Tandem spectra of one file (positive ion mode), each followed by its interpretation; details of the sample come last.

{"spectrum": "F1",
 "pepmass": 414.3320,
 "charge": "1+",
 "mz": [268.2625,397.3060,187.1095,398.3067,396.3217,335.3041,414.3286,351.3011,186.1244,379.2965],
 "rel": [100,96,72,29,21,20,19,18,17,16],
 "ion": ["C17H34NO+","C22H41N2O4+ (loss of NH3)","C11H13N3+•","","C22H42N3O3+ (loss of H2O)","C21H39N2O+ (loss of CH5NO3)","C22H44N3O4+ precursor","C21H39N2O2+ (loss of CH5NO2)","C8H16N3O2+","C22H39N2O3+ (loss of H2O + NH3)"]}
Assignment: Formula C22H43N3O4 ([M+H]+), rings plus double bonds: 3. No structure assigned. Observed at 5.5 min.

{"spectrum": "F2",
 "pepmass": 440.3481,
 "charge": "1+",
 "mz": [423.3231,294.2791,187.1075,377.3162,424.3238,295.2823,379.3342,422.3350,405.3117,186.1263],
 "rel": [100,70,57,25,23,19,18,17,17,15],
 "ion": ["C24H43N2O4+ (loss of NH3)","C19H36NO+","C8H15N2O3+","C23H41N2O2+ (loss of CH5NO2)","","","","","C24H41N2O3+ (loss of H2O + NH3)",""]}
Assignment: C24H46N3O4+; most likely C24H45N3O4 as [M+H]+. No structure assigned. Class: Carboxylic acids and derivatives. Observed at 5.7 min.

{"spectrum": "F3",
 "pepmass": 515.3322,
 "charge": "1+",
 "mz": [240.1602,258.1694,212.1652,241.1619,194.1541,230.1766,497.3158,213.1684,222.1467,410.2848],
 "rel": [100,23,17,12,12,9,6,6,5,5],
 "ion": ["C13H22NO3+","C13H24NO4+","C12H22NO2+","","C12H20NO+","","","","",""]}
Assignment: Composition C26H47N2O8+; not identified further. Class: Macrolides and analogues. Observed at 6.1 min.

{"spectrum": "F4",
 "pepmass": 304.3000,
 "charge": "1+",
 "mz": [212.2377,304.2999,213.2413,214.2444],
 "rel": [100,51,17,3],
 "ion": ["C14H30N+ (loss of C7H8)","C21H38N+ precursor","",""]}
Assignment: Benzododecinium, CCCCCCCCCCCC[N+](C)(C)Cc1ccccc1 or a close isomer (C21H38N, [M]+). Observed at 6.2 min.
Possible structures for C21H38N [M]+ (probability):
Benzododecinium, CCCCCCCCCCCC[N+](C)(C)Cc1ccccc1, p=0.95
none of these, p=0.05

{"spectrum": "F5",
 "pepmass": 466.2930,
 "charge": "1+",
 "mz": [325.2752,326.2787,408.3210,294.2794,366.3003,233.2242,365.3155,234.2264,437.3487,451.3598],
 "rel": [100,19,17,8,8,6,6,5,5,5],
 "ion": ["","","","C19H36NO+","C22H40NO3+ (loss of H5O4P)","","","","",""]}
Assignment: Fragments are those of a lysophosphatidylethanolamine. Mass fits LPE 17:1, C22H44NO7P, as [M+H]+. Observed at 6.3 min.

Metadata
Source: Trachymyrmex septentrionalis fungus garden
Mass spectrometer: maXis
Extract: dichloromethane/methanol
Method: C18 reversed phase, ESI, maXis Q-TOF
Material: fungus garden
Study: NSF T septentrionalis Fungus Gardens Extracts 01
